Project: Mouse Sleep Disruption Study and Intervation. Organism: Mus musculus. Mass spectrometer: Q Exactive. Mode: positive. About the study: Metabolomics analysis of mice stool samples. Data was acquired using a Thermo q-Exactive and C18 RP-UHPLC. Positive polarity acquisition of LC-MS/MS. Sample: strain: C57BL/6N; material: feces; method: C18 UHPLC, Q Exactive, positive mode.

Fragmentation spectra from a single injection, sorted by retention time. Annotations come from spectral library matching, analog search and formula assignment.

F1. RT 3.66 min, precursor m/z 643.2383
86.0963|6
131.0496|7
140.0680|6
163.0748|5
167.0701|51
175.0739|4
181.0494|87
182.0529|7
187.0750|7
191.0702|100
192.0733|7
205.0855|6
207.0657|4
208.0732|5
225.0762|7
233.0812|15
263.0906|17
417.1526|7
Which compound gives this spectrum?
Level 3: C33H38O13 | [M+H]+ | HDPP-syringaresinol or isomer | COc1cc(C(=O)C(CO)Oc2c(OC)cc(C3OCC4C(c5cc(OC)c(O)c(OC)c5)OCC34)cc2OC)cc(OC)c1O.
Peak assignments: 131.0496: C9H7O+; 163.0748: C10H11O2+; 167.0701: C9H11O3+; 181.0494: C9H9O4+; 187.0750: C12H11O2+; 191.0702: C11H11O3+; 205.0855: C12H13O3+; 207.0657: C11H11O4+; 225.0762: C11H13O5+; 233.0812: C13H13O4+; 263.0906: C14H15O5+; 417.1526: C22H25O8+

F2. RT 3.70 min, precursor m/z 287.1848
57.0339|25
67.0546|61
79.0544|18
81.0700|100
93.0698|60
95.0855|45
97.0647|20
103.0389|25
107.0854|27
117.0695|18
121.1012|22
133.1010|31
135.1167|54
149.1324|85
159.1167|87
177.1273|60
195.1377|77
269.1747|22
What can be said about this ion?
Composition C15H27O5+; not identified further. Estimated probability 0.97.
Peak assignments: 57.0339: C3H5O+; 67.0546: C5H7+; 79.0544: C6H7+; 81.0700: C6H9+; 93.0698: C7H9+; 95.0855: C7H11+; 97.0647: C6H9O+; 103.0389: C4H7O3+; 107.0854: C8H11+; 117.0695: C9H9+; 133.1010: C10H13+; 135.1167: C10H15+; 149.1324: C11H17+; 159.1167: C12H15+; 177.1273: C12H17O+; 195.1377: C12H19O2+ (loss of C3H8O3); 269.1747: C15H25O4+ (loss of H2O)

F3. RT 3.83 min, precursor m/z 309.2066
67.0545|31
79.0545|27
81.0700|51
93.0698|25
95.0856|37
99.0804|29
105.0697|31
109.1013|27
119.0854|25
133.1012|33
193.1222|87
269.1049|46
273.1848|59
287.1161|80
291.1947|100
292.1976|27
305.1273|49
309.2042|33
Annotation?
Composition C18H29O4+; not identified further. Estimated probability 0.99.
Peak assignments: 67.0545: C5H7+; 79.0545: C6H7+; 81.0700: C6H9+; 93.0698: C7H9+; 95.0856: C7H11+; 99.0804: C6H11O+; 105.0697: C8H9+; 109.1013: C8H13+; 119.0854: C9H11+; 133.1012: C10H13+; 193.1222: C12H17O2+; 273.1848: C18H25O2+ (loss of 2 H2O); 291.1947: C18H27O3+ (loss of H2O); 309.2042: C18H29O4+ (precursor)

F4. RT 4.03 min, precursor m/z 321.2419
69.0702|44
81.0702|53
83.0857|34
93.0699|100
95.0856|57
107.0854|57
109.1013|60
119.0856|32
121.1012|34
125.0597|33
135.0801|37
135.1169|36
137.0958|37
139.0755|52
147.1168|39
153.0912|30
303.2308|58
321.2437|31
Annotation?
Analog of FA 18:4; mass difference +44.0262, +C2H4O. (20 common, 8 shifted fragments) Formula C20H32O3, [M+H]+. The scaffold is a hypothesis.
Peak assignments: 69.0702: C5H9+; 81.0702: C6H9+; 83.0857: C6H11+; 93.0699: C7H9+; 95.0856: C7H11+; 107.0854: C8H11+; 109.1013: C8H13+; 119.0856: C9H11+; 125.0597: C7H9O2+; 135.0801: C9H11O+; 135.1169: C10H15+; 137.0958: C9H13O+; 139.0755: C8H11O2+; 147.1168: C11H15+; 153.0912: C9H13O2+; 303.2308: C20H31O2+ (loss of H2O); 321.2437: C20H33O3+ (precursor)

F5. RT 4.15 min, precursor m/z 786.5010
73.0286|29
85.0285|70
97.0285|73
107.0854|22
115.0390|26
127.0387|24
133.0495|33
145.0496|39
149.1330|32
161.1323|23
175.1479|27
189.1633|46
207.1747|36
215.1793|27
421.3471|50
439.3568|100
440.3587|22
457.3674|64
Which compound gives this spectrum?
Ion C41H72NO13+, likely [M+NH4]+ of C41H68O13; structure open. Estimated probability 0.98.
Peak assignments: 73.0286: C3H5O2+; 85.0285: C4H5O2+; 97.0285: C5H5O2+; 107.0854: C8H11+; 115.0390: C5H7O3+; 127.0387: C6H7O3+; 133.0495: C5H9O4+; 145.0496: C6H9O4+; 149.1330: C11H17+; 161.1323: C12H17+; 175.1479: C13H19+; 189.1633: C14H21+; 207.1747: C14H23O+; 215.1793: C16H23+; 421.3471: C30H45O+; 439.3568: C30H47O2+; 457.3674: C30H49O3+

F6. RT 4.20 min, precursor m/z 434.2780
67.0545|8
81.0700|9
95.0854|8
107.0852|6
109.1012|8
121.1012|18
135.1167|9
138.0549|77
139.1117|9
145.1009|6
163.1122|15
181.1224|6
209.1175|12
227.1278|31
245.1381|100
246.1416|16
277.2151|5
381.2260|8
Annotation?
Composition C21H40NO8+; not identified further. Estimated probability 0.91.
Peak assignments: 67.0545: C5H7+; 81.0700: C6H9+; 95.0854: C7H11+; 107.0852: C8H11+; 109.1012: C8H13+; 135.1167: C10H15+; 139.1117: C9H15O+; 145.1009: C11H13+; 163.1122: C11H15O+; 181.1224: C11H17O2+; 209.1175: C12H17O3+; 227.1278: C12H19O4+; 245.1381: C12H21O5+; 277.2151: C18H29O2+; 381.2260: C21H33O6+ (loss of 2 H2O + NH3)

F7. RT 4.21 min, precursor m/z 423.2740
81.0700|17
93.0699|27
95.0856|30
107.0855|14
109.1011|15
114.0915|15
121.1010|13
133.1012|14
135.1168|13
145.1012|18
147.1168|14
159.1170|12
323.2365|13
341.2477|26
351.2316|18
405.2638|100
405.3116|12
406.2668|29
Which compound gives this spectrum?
Ion C24H39O6+, likely [M+H]+ of C24H38O6; structure open. Estimated probability 0.94.
Peak assignments: 81.0700: C6H9+; 93.0699: C7H9+; 95.0856: C7H11+; 107.0855: C8H11+; 109.1011: C8H13+; 133.1012: C10H13+; 135.1168: C10H15+; 145.1012: C11H13+; 147.1168: C11H15+; 159.1170: C12H15+; 323.2365: C23H31O+; 341.2477: C23H33O2+ (loss of CH6O4); 351.2316: C24H31O2+ (loss of H8O4); 405.2638: C24H37O5+ (loss of H2O)

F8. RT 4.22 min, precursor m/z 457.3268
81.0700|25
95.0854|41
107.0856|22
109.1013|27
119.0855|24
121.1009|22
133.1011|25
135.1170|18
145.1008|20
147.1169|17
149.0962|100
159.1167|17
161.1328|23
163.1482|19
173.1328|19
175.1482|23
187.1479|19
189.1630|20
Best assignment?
Composition C29H45O4+; not identified further. Estimated probability 1.00.
Peak assignments: 81.0700: C6H9+; 95.0854: C7H11+; 107.0856: C8H11+; 109.1013: C8H13+; 119.0855: C9H11+; 133.1011: C10H13+; 135.1170: C10H15+; 145.1008: C11H13+; 147.1169: C11H15+; 149.0962: C10H13O+; 159.1167: C12H15+; 161.1328: C12H17+; 163.1482: C12H19+; 173.1328: C13H17+; 175.1482: C13H19+; 187.1479: C14H19+; 189.1630: C14H21+
